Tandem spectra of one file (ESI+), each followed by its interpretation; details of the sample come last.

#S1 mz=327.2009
strong (>30%): 89.059 [C4H9O2+] 101.059 [C5H9O2+] 133.085 [C6H13O3+] 145.085 [C7H13O3+]
medium (5-30%): 57.033 [C3H5O+] 59.049 [C3H7O+] 87.044 [C4H7O2+] 99.044 [C5H7O2+] 103.075 [C5H11O2+] 107.070 [C4H11O3+] 119.070 [C5H11O3+] 147.101 [C7H15O3+] 151.096 [C6H15O4+] 163.096 [C7H15O4+] 207.122 [C9H19O5+] 309.112 309.147 310.128
-> Ion formula C14H31O8+; adduct and structure open. Estimated probability 0.99. Elutes at 171 s.

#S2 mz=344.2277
strong (>30%): 89.059 [C4H9O2+ (piece *CCOCCO)] 133.085 [C6H13O3+ (piece *CCOCCOCCO)]
medium (5-30%): 107.070 [C4H11O3+ (piece *OCCOCCO)] 177.111 [C8H17O4+ (piece *CCOCCOCCOCCO)] 239.148 [C10H23O6+ (piece *OCCOCCOCCOCCOCCO)] 283.174 [C12H27O7+ (piece *OCCOCCOCCOCCOCCOCCO)] 327.200 [C14H31O8+]
weak (<5%): 87.044 151.096 221.137
-> heptaethylene glycol, OCCOCCOCCOCCOCCOCCOCCO; C14H30O8, [M+NH4]+. No standard was run. Class: Organooxygen compounds. Estimated probability 0.96. Elutes at 177 s.
Structure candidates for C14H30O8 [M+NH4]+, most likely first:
- 0.96 heptaethylene glycol, OCCOCCOCCOCCOCCOCCOCCO
- 0.04 not listed

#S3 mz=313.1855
strong (>30%): 89.059 [C4H9O2+] 101.059 [C5H9O2+] 133.085 [C6H13O3+] 145.085 [C7H13O3+]
medium (5-30%): 87.044 [C4H7O2+] 107.070 [C4H11O3+] 151.096 [C6H15O4+] 163.095 [C7H15O4+] 207.122 [C9H19O5+] 295.129
weak (<5%): 57.033 [C3H5O+] 119.070 [C5H11O3+] 130.086 177.112 269.158 295.097 295.167 296.112
-> Likely formula C13H28O8 ([M+H]+, ion C13H29O8+). Class: Glycerolipids. Estimated probability 1.00. Elutes at 143 s.

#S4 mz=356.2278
strong (>30%): 117.054 [C5H9O3+]
medium (5-30%): 89.059 [C4H9O2+] 118.057 133.085 [C6H13O3+] 161.080 [C7H13O4+] 177.112 [C8H17O4+] 311.169 [C13H27O8+]
weak (<5%): 103.038 131.069 175.096 223.117 267.143 312.172 338.123 338.196 339.127
-> Likely formula C15H30O8 ([M+NH4]+, ion C15H34NO8+). Estimated probability 0.95. Elutes at 202 s.
Structure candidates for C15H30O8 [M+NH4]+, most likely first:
- 0.30 CCOCCOCCOCCOCCOCCOCC(=O)OC
- 0.04 CCOC(=O)CCOCCOCCOCCOCCOCCO
- 0.66 not listed

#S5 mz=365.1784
strong (>30%): 347.166 [C21H20FN4+] 365.176 [C21H22FN4O+ precursor]
medium (5-30%): 348.172
weak (<5%): 174.112 348.114
-> Level 4: C21H21FN4O | [M+H]+. Elutes at 164 s.

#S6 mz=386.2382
strong (>30%): 89.059 [C4H9O2+] 103.038 [C4H7O3+] 133.085 [C6H13O3+] 156.065 [C7H10NO3+]
medium (5-30%): 87.044 [C4H7O2+] 107.070 [C4H11O3+] 131.069 [C6H11O3+] 134.089 147.064 [C6H11O4+] 163.096 [C7H15O4+] 175.096 [C8H15O4+] 177.112 [C8H17O4+] 207.123 235.117 336.189 341.181 342.183 369.141
-> Ion formula C16H36NO9+; adduct and structure open. Estimated probability 0.94. Elutes at 179 s.

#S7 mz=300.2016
strong (>30%): 89.059 [C4H9O2+ (piece *CCOCCO)] 133.085 [C6H13O3+ (piece *CCOCCOCCO)] 283.174 [C12H27O7+]
medium (5-30%): 107.070 [C4H11O3+ (piece *OCCOCCO)] 177.112 195.122 [C8H19O5+ (piece *OCCOCCOCCOCCO)] 239.148 [C10H23O6+ (piece *OCCOCCOCCOCCOCCO)] 282.096
weak (<5%): 130.086 151.096 [C6H15O4+ (piece *OCCOCCOCCO)] 187.107 236.091 254.100 264.085 264.122 268.080 282.133 282.169
-> Hexaethylene glycol, OCCOCCOCCOCCOCCOCCO; C12H26O7, [M+NH4]+. No standard was run. Class: Organooxygen compounds. Estimated probability 0.94. Elutes at 157 s.
Structure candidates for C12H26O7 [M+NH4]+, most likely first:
- 0.94 Hexaethylene glycol, OCCOCCOCCOCCOCCOCCO
- 0.06 not listed

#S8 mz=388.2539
strong (>30%): 89.059 [C4H9O2+ (piece *CCOCCO)] 133.085 [C6H13O3+ (piece *CCOCCOCCO)]
medium (5-30%): 107.070 [C4H11O3+ (piece *OCCOCCO)] 177.112 [C8H17O4+ (piece *CCOCCOCCOCCO)] 371.226 [C16H35O9+]
weak (<5%): 87.044 151.096 221.137 239.147 283.174 [C12H27O7+ (piece *OCCOCCOCCOCCOCCOCCO)] 327.199 388.248 [C16H38NO9+ precursor]
-> Octaethylene glycol, OCCOCCOCCOCCOCCOCCOCCOCCO; C16H34O9, [M+NH4]+. No standard was run. Class: Organooxygen compounds. Estimated probability 0.90. Elutes at 192 s.
Structure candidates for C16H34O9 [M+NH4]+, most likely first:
- 0.90 Octaethylene glycol, OCCOCCOCCOCCOCCOCCOCCOCCO
- 0.10 not listed

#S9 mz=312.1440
strong (>30%): 266.138 [C14H20NO4+] 312.143 [C15H22NO6+ precursor]
medium (5-30%): 74.023 [C2H4NO2+] 88.039 [C3H6NO2+] 95.085 [C7H11+] 126.055 [C6H8NO2+] 161.096 [C11H13O+] 175.111 [C12H15O+] 193.122 [C12H17O2+] 202.122 [C13H16NO+] 203.106 [C13H15O2+] 220.133 [C13H18NO2+] 248.128 [C14H18NO3+] 267.141 294.133 [C15H20NO5+]
weak (<5%): 191.106 [C12H15O2+] 198.076 [C9H12NO4+] 230.117 [C14H16NO2+]
-> Putatively 3-Pyrrolidineacetic acid, 2-carboxy-4-[(1Z,3E,5R)-5-carboxy-1-methyl-1,3-hexadien-1-yl]-, (2S,3S,4S)- (C15H21NO6, [M+H]+): CC(=CC=CC(C)C(=O)O)C1CNC(C(=O)O)C1CC(=O)O. Class: Organic acids and derivatives / Carboxylic acids and derivatives. Elutes at 172 s.

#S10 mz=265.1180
strong (>30%): 247.107 [C13H15N2O3+] 265.118 [C13H17N2O4+ precursor]
weak (<5%): 205.099 219.114 220.096 221.128 [C12H17N2O2+] 229.096 [C13H13N2O2+] 233.092 233.127 237.089 237.123 247.070 247.141 248.090 [C13H14NO4+] 248.126
-> Ion formula C13H17N2O4+; adduct and structure open. Estimated probability 1.00. Elutes at 146 s.

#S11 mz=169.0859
strong (>30%): 111.044 [C6H7O2+] 127.075 [C7H11O2+] 169.086 [C9H13O3+ precursor]
medium (5-30%): 99.080 [C6H11O+] 109.064 [C7H9O+] 123.080 [C8H11O+] 151.075 [C9H11O2+]
weak (<5%): 69.033 [C4H5O+] 81.069 85.064 [C5H9O+] 141.091 [C8H13O2+]
-> Likely formula C9H12O3 ([M+H]+, ion C9H13O3+). Estimated probability 0.90. Elutes at 191 s.
Structure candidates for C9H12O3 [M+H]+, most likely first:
- 0.04 2-methyl-2-(2-oxopropyl)cyclopentane-1,3-dione, CC(=O)CC1(C)C(=O)CCC1=O
- 0.04 2-(3-oxobutyl)cyclopentane-1,3-dione, CC(=O)CCC1C(=O)CCC1=O
- 0.03 2-acetyl-5-methylcyclohexane-1,3-dione, CC(=O)C1C(=O)CC(C)CC1=O
- 0.89 not listed

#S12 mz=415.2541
strong (>30%): 89.059 [C4H9O2+] 133.085 [C6H13O3+]
medium (5-30%): 107.070 [C4H11O3+] 177.112 [C8H17O4+]
weak (<5%): 87.044 [C4H7O2+] 90.062 130.086 131.070 [C6H11O3+] 134.089
-> Formula C18H38O10, ion [M+H]+. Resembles Nonaethylene glycol (OCCOCCOCCOCCOCCOCCOCCOCCOCCO) but not peak for peak; possibly an isomer. (Organic oxygen compounds / Organooxygen compounds). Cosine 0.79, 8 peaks. Elutes at 208 s.

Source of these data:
Source given for the study: environmental samples
Acquired on: LTQ Orbitrap Elite
Study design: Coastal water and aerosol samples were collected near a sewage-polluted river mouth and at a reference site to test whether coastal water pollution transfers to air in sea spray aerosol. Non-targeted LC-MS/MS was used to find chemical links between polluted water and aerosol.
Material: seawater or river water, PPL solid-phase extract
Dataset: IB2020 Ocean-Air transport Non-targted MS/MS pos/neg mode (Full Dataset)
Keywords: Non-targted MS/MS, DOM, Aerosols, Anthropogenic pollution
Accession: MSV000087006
